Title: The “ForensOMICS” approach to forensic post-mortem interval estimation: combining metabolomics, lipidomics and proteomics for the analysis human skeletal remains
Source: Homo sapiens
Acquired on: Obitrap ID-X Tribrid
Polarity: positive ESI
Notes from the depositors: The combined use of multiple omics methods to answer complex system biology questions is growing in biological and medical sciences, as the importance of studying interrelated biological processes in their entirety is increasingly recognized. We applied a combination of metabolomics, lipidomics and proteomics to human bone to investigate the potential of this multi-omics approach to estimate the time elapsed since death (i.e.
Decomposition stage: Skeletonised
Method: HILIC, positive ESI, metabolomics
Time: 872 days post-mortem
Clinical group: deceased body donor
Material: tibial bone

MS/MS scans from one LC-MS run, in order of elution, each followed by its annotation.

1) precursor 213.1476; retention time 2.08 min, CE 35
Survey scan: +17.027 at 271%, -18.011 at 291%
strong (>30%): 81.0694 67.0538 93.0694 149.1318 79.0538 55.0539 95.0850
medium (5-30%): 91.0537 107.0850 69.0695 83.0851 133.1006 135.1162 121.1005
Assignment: Composition C12H21O3+; not identified further.
Peak assignments: 55.0539 C4H7+; 67.0538 C5H7+; 69.0695 C5H9+; 79.0538 C6H7+; 81.0694 C6H9+; 83.0851 C6H11+; 91.0537 C7H7+; 93.0694 C7H9+; 95.0850 C7H11+; 107.0850 C8H11+; 121.1005 C9H13+ (loss of C3H8O3); 133.1006 C10H13+ (loss of C2H8O3); 135.1162 C10H15+ (loss of C2H6O3); 149.1318 C11H17+ (loss of CH2O2 + H2O)

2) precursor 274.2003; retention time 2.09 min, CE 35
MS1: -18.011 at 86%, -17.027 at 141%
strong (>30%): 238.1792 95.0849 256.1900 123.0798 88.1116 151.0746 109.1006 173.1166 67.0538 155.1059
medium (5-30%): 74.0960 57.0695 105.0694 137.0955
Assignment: Composition C14H28NO4+; not identified further.
Peak assignments: 57.0695 C4H9+; 67.0538 C5H7+; 74.0960 C4H12N+; 88.1116 C5H14N+; 95.0849 C7H11+; 105.0694 C8H9+; 109.1006 C8H13+; 123.0798 C8H11O+; 137.0955 C9H13O+; 155.1059 C9H15O2+; 173.1166 C9H17O3+; 238.1792 C14H24NO2+ (loss of 2 H2O); 256.1900 C14H26NO3+ (loss of H2O)

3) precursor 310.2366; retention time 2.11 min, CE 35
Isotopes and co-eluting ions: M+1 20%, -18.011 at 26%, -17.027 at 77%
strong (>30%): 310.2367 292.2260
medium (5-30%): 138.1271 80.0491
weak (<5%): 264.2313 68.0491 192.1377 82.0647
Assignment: Composition C18H32NO3+; not identified further.
Peak assignments: 68.0491 C4H6N+; 80.0491 C5H6N+; 82.0647 C5H8N+; 138.1271 C9H16N+; 192.1377 C12H18NO+; 264.2313 C17H30NO+ (loss of CH2O2); 292.2260 C18H30NO2+ (loss of H2O); 310.2367 C18H32NO3+ (precursor)

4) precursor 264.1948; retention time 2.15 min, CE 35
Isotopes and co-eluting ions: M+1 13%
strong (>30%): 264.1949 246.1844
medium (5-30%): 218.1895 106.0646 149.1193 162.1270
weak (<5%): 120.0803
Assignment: Ion C16H26NO2+, likely [M+H]+ of C16H25NO2; structure open.
Possible structures for C16H25NO2 [M+H]+ (probability): 11-pyridin-4-ylundecanoic acid, O=C(O)CCCCCCCCCCc1ccncc1, p=0.10; 11-pyridin-2-ylundecanoic acid, O=C(O)CCCCCCCCCCc1ccccn1, p=0.09; other, p=0.81
Peak assignments: 106.0646 C7H8N+; 120.0803 C8H10N+; 149.1193 C10H15N+•; 162.1270 C11H16N+; 218.1895 C15H24N+ (loss of CH2O2); 246.1844 C16H24NO+ (loss of H2O); 264.1949 C16H26NO2+ (precursor)

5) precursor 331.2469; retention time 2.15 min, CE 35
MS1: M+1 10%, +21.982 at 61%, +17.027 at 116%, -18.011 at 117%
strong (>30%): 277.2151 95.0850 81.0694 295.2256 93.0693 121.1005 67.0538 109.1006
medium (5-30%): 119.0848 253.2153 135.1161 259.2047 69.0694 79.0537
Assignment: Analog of FA 18:2;O; mass difference +34.0055, +H2O2. Likely C18H34O5, observed as [M+H]+. The link is tentative.
Peak assignments: 67.0538 C5H7+; 69.0694 C5H9+; 79.0537 C6H7+; 81.0694 C6H9+; 93.0693 C7H9+; 95.0850 C7H11+; 109.1006 C8H13+; 119.0848 C9H11+; 121.1005 C9H13+; 135.1161 C10H15+; 277.2151 C18H29O2+ (loss of 3 H2O); 295.2256 C18H31O3+ (loss of 2 H2O)

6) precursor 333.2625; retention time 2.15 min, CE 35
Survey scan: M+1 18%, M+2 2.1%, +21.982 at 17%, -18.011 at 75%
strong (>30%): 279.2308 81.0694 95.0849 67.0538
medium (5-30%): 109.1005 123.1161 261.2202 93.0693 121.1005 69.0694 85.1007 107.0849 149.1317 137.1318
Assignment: Composition C18H37O5+; not identified further. Likely class: Fatty Acyls.
Peak assignments: 67.0538 C5H7+; 69.0694 C5H9+; 81.0694 C6H9+; 85.1007 C6H13+; 93.0693 C7H9+; 95.0849 C7H11+; 107.0849 C8H11+; 109.1005 C8H13+; 121.1005 C9H13+; 123.1161 C9H15+; 137.1318 C10H17+; 149.1317 C11H17+; 261.2202 C18H29O+ (loss of H8O4); 279.2308 C18H31O2+ (loss of 3 H2O)

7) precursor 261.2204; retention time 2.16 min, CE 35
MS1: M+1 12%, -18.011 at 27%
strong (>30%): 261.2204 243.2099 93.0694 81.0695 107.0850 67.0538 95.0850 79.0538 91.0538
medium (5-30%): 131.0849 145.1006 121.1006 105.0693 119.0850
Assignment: Composition C18H29O+; not identified further. Likely class: Fatty Acyls.
Peak assignments: 67.0538 C5H7+; 79.0538 C6H7+; 81.0695 C6H9+; 91.0538 C7H7+; 93.0694 C7H9+; 95.0850 C7H11+; 105.0693 C8H9+; 107.0850 C8H11+; 119.0850 C9H11+; 121.1006 C9H13+; 131.0849 C10H11+; 145.1006 C11H13+; 243.2099 C18H27+ (loss of H2O); 261.2204 C18H29O+ (precursor)

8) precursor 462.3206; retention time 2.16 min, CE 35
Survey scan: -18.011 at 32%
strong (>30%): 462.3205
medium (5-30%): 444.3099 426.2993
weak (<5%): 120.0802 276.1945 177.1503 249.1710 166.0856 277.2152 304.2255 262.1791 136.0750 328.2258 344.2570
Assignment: Level 4: C27H44NO5+.
Peak assignments: 120.0802 C8H10N+; 136.0750 C8H10NO+; 166.0856 C9H12NO2+; 177.1503 C12H19N+•; 249.1710 C15H23NO2+•; 262.1791 C16H24NO2+; 276.1945 C17H26NO2+; 277.2152 C18H29O2+; 304.2255 C19H30NO2+; 328.2258 C21H30NO2+; 344.2570 C22H34NO2+; 426.2993 C27H40NO3+ (loss of 2 H2O); 444.3099 C27H42NO4+ (loss of H2O); 462.3205 C27H44NO5+ (precursor)

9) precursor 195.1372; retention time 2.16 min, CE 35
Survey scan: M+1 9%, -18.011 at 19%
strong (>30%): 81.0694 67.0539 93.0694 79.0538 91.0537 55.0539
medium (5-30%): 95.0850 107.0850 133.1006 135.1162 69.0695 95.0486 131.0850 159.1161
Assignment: Composition C12H19O2+; not identified further.
Peak assignments: 55.0539 C4H7+; 67.0539 C5H7+; 69.0695 C5H9+; 79.0538 C6H7+; 81.0694 C6H9+; 91.0537 C7H7+; 93.0694 C7H9+; 95.0486 C6H7O+; 95.0850 C7H11+; 107.0850 C8H11+ (loss of C4H8O2); 131.0850 C10H11+ (loss of C2H8O2); 133.1006 C10H13+ (loss of C2H6O2); 135.1162 C10H15+ (loss of C2H4O2); 159.1161 C12H15+ (loss of 2 H2O)

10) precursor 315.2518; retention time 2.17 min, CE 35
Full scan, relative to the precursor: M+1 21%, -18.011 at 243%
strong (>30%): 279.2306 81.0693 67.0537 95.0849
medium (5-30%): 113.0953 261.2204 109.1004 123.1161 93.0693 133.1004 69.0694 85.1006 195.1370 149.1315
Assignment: Composition C18H35O4+; not identified further.
Peak assignments: 67.0537 C5H7+; 69.0694 C5H9+; 81.0693 C6H9+; 85.1006 C6H13+; 93.0693 C7H9+; 95.0849 C7H11+; 109.1004 C8H13+; 113.0953 C7H13O+; 123.1161 C9H15+; 133.1004 C10H13+; 149.1315 C11H17+; 261.2204 C18H29O+ (loss of 3 H2O); 279.2306 C18H31O2+ (loss of 2 H2O)

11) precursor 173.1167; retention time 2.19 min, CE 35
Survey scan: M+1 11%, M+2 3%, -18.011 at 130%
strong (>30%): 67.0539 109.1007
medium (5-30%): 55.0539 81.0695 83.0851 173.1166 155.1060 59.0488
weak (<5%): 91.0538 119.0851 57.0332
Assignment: Composition C9H17O3+; not identified further.
Peak assignments: 55.0539 C4H7+; 57.0332 C3H5O+; 59.0488 C3H7O+; 67.0539 C5H7+; 81.0695 C6H9+ (loss of C3H8O3); 83.0851 C6H11+ (loss of C3H6O3); 91.0538 C7H7+ (loss of C2H10O3); 109.1007 C8H13+ (loss of CH2O2 + H2O); 119.0851 C9H11+ (loss of 3 H2O); 155.1060 C9H15O2+ (loss of H2O); 173.1166 C9H17O3+ (precursor)

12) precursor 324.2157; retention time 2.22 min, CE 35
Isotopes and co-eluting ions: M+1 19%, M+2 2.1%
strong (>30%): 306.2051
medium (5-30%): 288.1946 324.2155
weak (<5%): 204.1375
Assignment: Ion C18H30NO4+, likely [M+H]+ of C18H29NO4; structure open.
Peak assignments: 204.1375 C13H18NO+; 288.1946 C18H26NO2+ (loss of 2 H2O); 306.2051 C18H28NO3+ (loss of H2O); 324.2155 C18H30NO4+ (precursor)

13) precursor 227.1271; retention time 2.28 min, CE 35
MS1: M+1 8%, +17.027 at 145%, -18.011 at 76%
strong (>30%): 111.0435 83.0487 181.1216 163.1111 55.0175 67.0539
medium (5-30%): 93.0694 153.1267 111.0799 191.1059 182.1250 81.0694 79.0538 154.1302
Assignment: Composition C12H19O4+; not identified further.
Peak assignments: 55.0175 C3H3O+; 67.0539 C5H7+; 79.0538 C6H7+; 81.0694 C6H9+; 83.0487 C5H7O+; 93.0694 C7H9+; 111.0435 C6H7O2+; 111.0799 C7H11O+; 153.1267 C10H17O+ (loss of C2H2O3); 163.1111 C11H15O+ (loss of CH2O2 + H2O); 181.1216 C11H17O2+ (loss of CH2O2); 191.1059 C12H15O2+ (loss of 2 H2O)

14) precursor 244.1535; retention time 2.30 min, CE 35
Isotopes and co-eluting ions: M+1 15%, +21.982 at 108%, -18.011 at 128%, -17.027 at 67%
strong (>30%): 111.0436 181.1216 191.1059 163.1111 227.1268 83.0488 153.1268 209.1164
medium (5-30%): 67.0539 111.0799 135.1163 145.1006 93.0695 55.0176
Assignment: Level 3: related to the [M+NH4]+ ion of 4-Oxododecanedioic acid, O=C(O)CCCCCCCC(=O)CCC(=O)O, with -H2O (-18.0106 Da). That gives C12H22NO4+. The scaffold is a hypothesis.
Peak assignments: 83.0488 C5H7O+; 93.0695 C7H9+; 111.0436 C6H7O2+; 111.0799 C7H11O+; 135.1163 C10H15+; 145.1006 C11H13+ (loss of CH9NO4); 153.1268 C10H17O+ (loss of C2H5NO3); 163.1111 C11H15O+ (loss of CH7NO3); 181.1216 C11H17O2+ (loss of CH5NO2); 191.1059 C12H15O2+ (loss of 2 H2O + NH3); 209.1164 C12H17O3+ (loss of H2O + NH3); 227.1268 C12H19O4+ (loss of NH3)

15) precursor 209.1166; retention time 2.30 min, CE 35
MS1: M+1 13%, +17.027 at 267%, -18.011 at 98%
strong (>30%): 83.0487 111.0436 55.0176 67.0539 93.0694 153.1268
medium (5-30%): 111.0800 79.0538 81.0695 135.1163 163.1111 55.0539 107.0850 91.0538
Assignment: Composition C12H17O3+; not identified further.
Peak assignments: 55.0176 C3H3O+; 55.0539 C4H7+; 67.0539 C5H7+; 79.0538 C6H7+; 81.0695 C6H9+; 83.0487 C5H7O+; 91.0538 C7H7+; 93.0694 C7H9+; 107.0850 C8H11+; 111.0436 C6H7O2+ (loss of C6H10O); 111.0800 C7H11O+ (loss of C5H6O2); 135.1163 C10H15+ (loss of C2H2O3); 153.1268 C10H17O+ (loss of C2O2); 163.1111 C11H15O+ (loss of CH2O2)

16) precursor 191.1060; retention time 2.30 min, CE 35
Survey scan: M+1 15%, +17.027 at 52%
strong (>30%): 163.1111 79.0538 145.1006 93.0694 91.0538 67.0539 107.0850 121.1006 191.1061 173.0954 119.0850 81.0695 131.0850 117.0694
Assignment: Composition C12H15O2+; not identified further. Possibly an in-source product of 13.
Peak assignments: 67.0539 C5H7+; 79.0538 C6H7+; 81.0695 C6H9+; 91.0538 C7H7+; 93.0694 C7H9+ (loss of C5H6O2); 107.0850 C8H11+ (loss of C4H4O2); 117.0694 C9H9+ (loss of C3H6O2); 119.0850 C9H11+ (loss of C3H4O2); 121.1006 C9H13+ (loss of C3H2O2); 131.0850 C10H11+ (loss of C2H4O2); 145.1006 C11H13+ (loss of CH2O2); 163.1111 C11H15O+ (loss of CO); 173.0954 C12H13O+ (loss of H2O); 191.1061 C12H15O2+ (precursor)

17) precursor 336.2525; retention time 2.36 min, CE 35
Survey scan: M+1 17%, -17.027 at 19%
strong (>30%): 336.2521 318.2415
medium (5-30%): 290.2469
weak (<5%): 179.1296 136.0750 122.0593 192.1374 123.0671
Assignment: Ion C20H34NO3+, likely [M+H]+ of C20H33NO3; structure open.
Peak assignments: 122.0593 C7H8NO+; 136.0750 C8H10NO+; 192.1374 C12H18NO+; 290.2469 C19H32NO+ (loss of CH2O2); 318.2415 C20H32NO2+ (loss of H2O); 336.2521 C20H34NO3+ (precursor)

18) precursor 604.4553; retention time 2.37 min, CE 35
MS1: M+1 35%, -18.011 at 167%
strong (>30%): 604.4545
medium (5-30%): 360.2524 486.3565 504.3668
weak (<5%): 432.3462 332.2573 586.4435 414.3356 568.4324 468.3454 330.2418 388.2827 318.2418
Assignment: Ion formula probably C36H62NO6+. Another ion of the same compound would help confirm this.
Peak assignments: 318.2418 C20H32NO2+; 330.2418 C21H32NO2+; 332.2573 C21H34NO2+; 360.2524 C22H34NO3+; 388.2827 C24H38NO3+; 414.3356 C27H44NO2+; 432.3462 C27H46NO3+; 486.3565 C30H48NO4+; 504.3668 C30H50NO5+; 568.4324 C36H58NO4+ (loss of 2 H2O); 586.4435 C36H60NO5+ (loss of H2O); 604.4545 C36H62NO6+ (precursor)

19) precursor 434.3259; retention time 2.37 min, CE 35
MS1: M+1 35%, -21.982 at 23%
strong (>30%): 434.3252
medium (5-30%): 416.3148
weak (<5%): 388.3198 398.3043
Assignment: Composition C26H44NO4+; not identified further.
Peak assignments: 388.3198 C25H42NO2+ (loss of CH2O2); 398.3043 C26H40NO2+ (loss of 2 H2O); 416.3148 C26H42NO3+ (loss of H2O); 434.3252 C26H44NO4+ (precursor)

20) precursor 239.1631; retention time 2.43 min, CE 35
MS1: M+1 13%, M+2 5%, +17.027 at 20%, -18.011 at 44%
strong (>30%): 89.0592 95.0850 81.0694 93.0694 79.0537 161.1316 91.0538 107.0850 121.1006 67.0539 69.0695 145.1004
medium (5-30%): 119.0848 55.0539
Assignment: Composition C14H23O3+; not identified further.
Peak assignments: 55.0539 C4H7+; 67.0539 C5H7+; 69.0695 C5H9+; 79.0537 C6H7+; 81.0694 C6H9+; 91.0538 C7H7+; 93.0694 C7H9+; 95.0850 C7H11+; 107.0850 C8H11+; 119.0848 C9H11+; 121.1006 C9H13+; 145.1004 C11H13+ (loss of C3H10O3); 161.1316 C12H17+ (loss of C2H6O3)

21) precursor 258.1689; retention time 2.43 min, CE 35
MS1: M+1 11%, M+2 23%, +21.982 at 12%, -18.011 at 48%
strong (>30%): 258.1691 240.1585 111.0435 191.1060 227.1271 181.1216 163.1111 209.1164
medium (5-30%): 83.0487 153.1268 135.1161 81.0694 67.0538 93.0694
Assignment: Ion C13H24NO4+, likely [M+H]+ of C13H23NO4; structure open.
Peak assignments: 67.0538 C5H7+; 81.0694 C6H9+; 83.0487 C5H7O+; 93.0694 C7H9+; 111.0435 C6H7O2+; 135.1161 C10H15+; 153.1268 C10H17O+; 163.1111 C11H15O+ (loss of C2H9NO3); 181.1216 C11H17O2+ (loss of C2H7NO2); 191.1060 C12H15O2+ (loss of CH9NO2); 209.1164 C12H17O3+ (loss of CH7NO); 227.1271 C12H19O4+ (loss of CH5N); 240.1585 C13H22NO3+ (loss of H2O); 258.1691 C13H24NO4+ (precursor)

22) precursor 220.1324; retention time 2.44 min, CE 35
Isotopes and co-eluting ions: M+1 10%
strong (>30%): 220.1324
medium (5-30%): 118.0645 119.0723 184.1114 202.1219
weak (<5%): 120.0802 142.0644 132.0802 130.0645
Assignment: Ion C13H18NO2+, likely [M+H]+ of C13H17NO2; structure open.
Peak assignments: 118.0645 C8H8N+; 119.0723 C8H9N+•; 120.0802 C8H10N+; 130.0645 C9H8N+ (loss of C4H10O2); 132.0802 C9H10N+ (loss of C4H8O2); 142.0644 C10H8N+ (loss of C3H10O2); 184.1114 C13H14N+ (loss of 2 H2O); 202.1219 C13H16NO+ (loss of H2O); 220.1324 C13H18NO2+ (precursor)

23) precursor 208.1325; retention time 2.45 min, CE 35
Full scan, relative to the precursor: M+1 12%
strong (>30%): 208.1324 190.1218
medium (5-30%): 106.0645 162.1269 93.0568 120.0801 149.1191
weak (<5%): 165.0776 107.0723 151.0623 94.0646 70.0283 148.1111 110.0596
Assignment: Composition C12H18NO2+; not identified further.
Peak assignments: 70.0283 C3H4NO+; 93.0568 C6H7N+•; 94.0646 C6H8N+; 106.0645 C7H8N+; 107.0723 C7H9N+•; 110.0596 C6H8NO+ (loss of C6H10O); 120.0801 C8H10N+ (loss of C4H8O2); 148.1111 C10H14N+ (loss of C2H4O2); 149.1191 C10H15N+•; 162.1269 C11H16N+ (loss of CH2O2); 165.0776 C9H11NO2+•; 190.1218 C12H16NO+ (loss of H2O); 208.1324 C12H18NO2+ (precursor)

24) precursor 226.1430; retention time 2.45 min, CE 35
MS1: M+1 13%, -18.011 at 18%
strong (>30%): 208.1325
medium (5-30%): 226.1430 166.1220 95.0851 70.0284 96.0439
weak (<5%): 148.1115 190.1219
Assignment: Ion C12H20NO3+, likely [M+H]+ of C12H19NO3; structure open.
Peak assignments: 70.0284 C3H4NO+; 95.0851 C7H11+; 96.0439 C5H6NO+; 148.1115 C10H14N+ (loss of C2H6O3); 166.1220 C10H16NO+ (loss of C2H4O2); 190.1219 C12H16NO+ (loss of 2 H2O); 208.1325 C12H18NO2+ (loss of H2O); 226.1430 C12H20NO3+ (precursor)

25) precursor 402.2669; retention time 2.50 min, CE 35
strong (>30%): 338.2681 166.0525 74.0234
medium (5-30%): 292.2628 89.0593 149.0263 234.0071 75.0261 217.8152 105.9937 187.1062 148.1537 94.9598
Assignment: Ion C21H40NO4S+, likely [M+H]+ of C21H39NO4S; structure open.
Peak assignments: 74.0234 C2H4NO2+; 149.0263 C5H9O3S+; 166.0525 C5H12NO3S+; 292.2628 C19H34NO+; 338.2681 C20H36NO3+ (loss of CH4OS)

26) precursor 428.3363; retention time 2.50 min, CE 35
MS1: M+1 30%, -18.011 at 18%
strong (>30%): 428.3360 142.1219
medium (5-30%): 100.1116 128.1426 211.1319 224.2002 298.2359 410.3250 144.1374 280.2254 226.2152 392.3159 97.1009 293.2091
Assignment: Ion formula probably C24H46NO5+.
Peak assignments: 97.1009 C7H13+; 100.1116 C6H14N+; 128.1426 C8H18N+; 142.1219 C8H16NO+; 144.1374 C8H18NO+; 211.1319 C12H19O3+; 224.2002 C14H26NO+; 226.2152 C14H28NO+; 280.2254 C17H30NO2+; 298.2359 C17H32NO3+; 410.3250 C24H44NO4+ (loss of H2O); 428.3360 C24H46NO5+ (precursor)

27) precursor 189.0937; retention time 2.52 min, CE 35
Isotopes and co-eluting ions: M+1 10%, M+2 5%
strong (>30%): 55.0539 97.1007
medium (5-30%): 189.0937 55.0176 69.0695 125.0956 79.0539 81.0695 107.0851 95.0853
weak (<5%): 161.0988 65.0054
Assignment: Composition C9H17O2S+; not identified further.
Peak assignments: 55.0176 C3H3O+; 55.0539 C4H7+; 65.0054 CH5OS+; 69.0695 C5H9+; 79.0539 C6H7+; 81.0695 C6H9+; 95.0853 C7H11+ (loss of C2H6O2S); 97.1007 C7H13+ (loss of C2H4O2S); 107.0851 C8H11+ (loss of CH6O2S); 125.0956 C8H13O+ (loss of CH4OS); 161.0988 C8H17OS+ (loss of CO); 189.0937 C9H17O2S+ (precursor)

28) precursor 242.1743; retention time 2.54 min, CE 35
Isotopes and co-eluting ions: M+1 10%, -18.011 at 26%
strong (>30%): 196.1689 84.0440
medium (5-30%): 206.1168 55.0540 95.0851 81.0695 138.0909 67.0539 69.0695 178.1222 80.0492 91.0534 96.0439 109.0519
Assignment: Composition C13H24NO3+; not identified further.
Peak assignments: 55.0540 C4H7+; 67.0539 C5H7+; 69.0695 C5H9+; 80.0492 C5H6N+; 81.0695 C6H9+; 84.0440 C4H6NO+; 91.0534 C7H7+; 95.0851 C7H11+; 96.0439 C5H6NO+; 138.0909 C8H12NO+; 178.1222 C11H16NO+ (loss of C2H8O2); 196.1689 C12H22NO+ (loss of CH2O2)

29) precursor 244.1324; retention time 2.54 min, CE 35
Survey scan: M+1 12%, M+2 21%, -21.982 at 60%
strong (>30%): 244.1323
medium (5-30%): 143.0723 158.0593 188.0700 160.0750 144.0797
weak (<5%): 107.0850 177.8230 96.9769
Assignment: Composition C15H18NO2+; not identified further. Likely class: Quinolines and derivatives.
Peak assignments: 107.0850 C8H11+; 143.0723 C10H9N+•; 144.0797 C10H10N+; 158.0593 C10H8NO+ (loss of C5H10O); 160.0750 C10H10NO+ (loss of C5H8O); 188.0700 C11H10NO2+ (loss of C4H8); 244.1323 C15H18NO2+ (precursor)

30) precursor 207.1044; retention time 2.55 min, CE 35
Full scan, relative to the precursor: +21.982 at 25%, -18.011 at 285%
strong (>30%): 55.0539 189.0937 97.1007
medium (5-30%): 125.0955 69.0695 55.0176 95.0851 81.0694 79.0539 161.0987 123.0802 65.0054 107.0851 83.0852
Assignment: Ion C9H19O3S+, likely [M+H]+ of C9H18O3S; structure open.
Possible structures for C9H18O3S [M+H]+ (probability): C[S+]([O-])CCCCCCCC(=O)O (in silico), p=0.19; other, p=0.81
Peak assignments: 55.0176 C3H3O+; 55.0539 C4H7+; 65.0054 CH5OS+; 69.0695 C5H9+; 79.0539 C6H7+; 81.0694 C6H9+; 83.0852 C6H11+; 95.0851 C7H11+; 97.1007 C7H13+; 107.0851 C8H11+; 123.0802 C8H11O+ (loss of CH8O2S); 125.0955 C8H13O+ (loss of CH6O2S); 161.0987 C8H17OS+ (loss of CH2O2); 189.0937 C9H17O2S+ (loss of H2O)

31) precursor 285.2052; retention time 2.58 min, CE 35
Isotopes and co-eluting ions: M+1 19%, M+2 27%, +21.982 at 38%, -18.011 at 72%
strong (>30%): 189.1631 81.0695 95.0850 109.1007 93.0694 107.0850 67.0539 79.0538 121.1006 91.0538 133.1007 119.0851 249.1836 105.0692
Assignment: Composition C16H29O4+; not identified further.
Peak assignments: 67.0539 C5H7+; 79.0538 C6H7+; 81.0695 C6H9+; 91.0538 C7H7+; 93.0694 C7H9+; 95.0850 C7H11+; 105.0692 C8H9+; 107.0850 C8H11+; 109.1007 C8H13+; 119.0851 C9H11+; 121.1006 C9H13+; 133.1007 C10H13+; 189.1631 C14H21+ (loss of C2H8O4); 249.1836 C16H25O2+ (loss of 2 H2O)

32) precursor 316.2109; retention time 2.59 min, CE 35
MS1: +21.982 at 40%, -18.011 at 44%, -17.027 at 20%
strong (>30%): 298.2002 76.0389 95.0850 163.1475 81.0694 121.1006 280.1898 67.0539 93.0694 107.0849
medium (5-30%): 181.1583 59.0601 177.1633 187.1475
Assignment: Ion C16H30NO5+, likely [M+H]+ of C16H29NO5; structure open. Likely class: Carboxylic acids and derivatives.
Peak assignments: 67.0539 C5H7+; 76.0389 C2H6NO2+; 81.0694 C6H9+; 93.0694 C7H9+; 95.0850 C7H11+; 107.0849 C8H11+; 121.1006 C9H13+; 163.1475 C12H19+; 177.1633 C13H21+; 181.1583 C12H21O+; 187.1475 C14H19+; 280.1898 C16H26NO3+ (loss of 2 H2O); 298.2002 C16H28NO4+ (loss of H2O)

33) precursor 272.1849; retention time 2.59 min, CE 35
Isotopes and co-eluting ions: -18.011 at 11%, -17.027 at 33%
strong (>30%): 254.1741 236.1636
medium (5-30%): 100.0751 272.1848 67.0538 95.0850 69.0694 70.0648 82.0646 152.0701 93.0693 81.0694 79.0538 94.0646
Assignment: Ion C14H26NO4+, likely [M+H]+ of C14H25NO4; structure open.
Peak assignments: 67.0538 C5H7+; 69.0694 C5H9+; 70.0648 C4H8N+; 79.0538 C6H7+; 81.0694 C6H9+; 82.0646 C5H8N+; 93.0693 C7H9+; 94.0646 C6H8N+; 95.0850 C7H11+; 100.0751 C5H10NO+; 236.1636 C14H22NO2+ (loss of 2 H2O); 254.1741 C14H24NO3+ (loss of H2O); 272.1848 C14H26NO4+ (precursor)
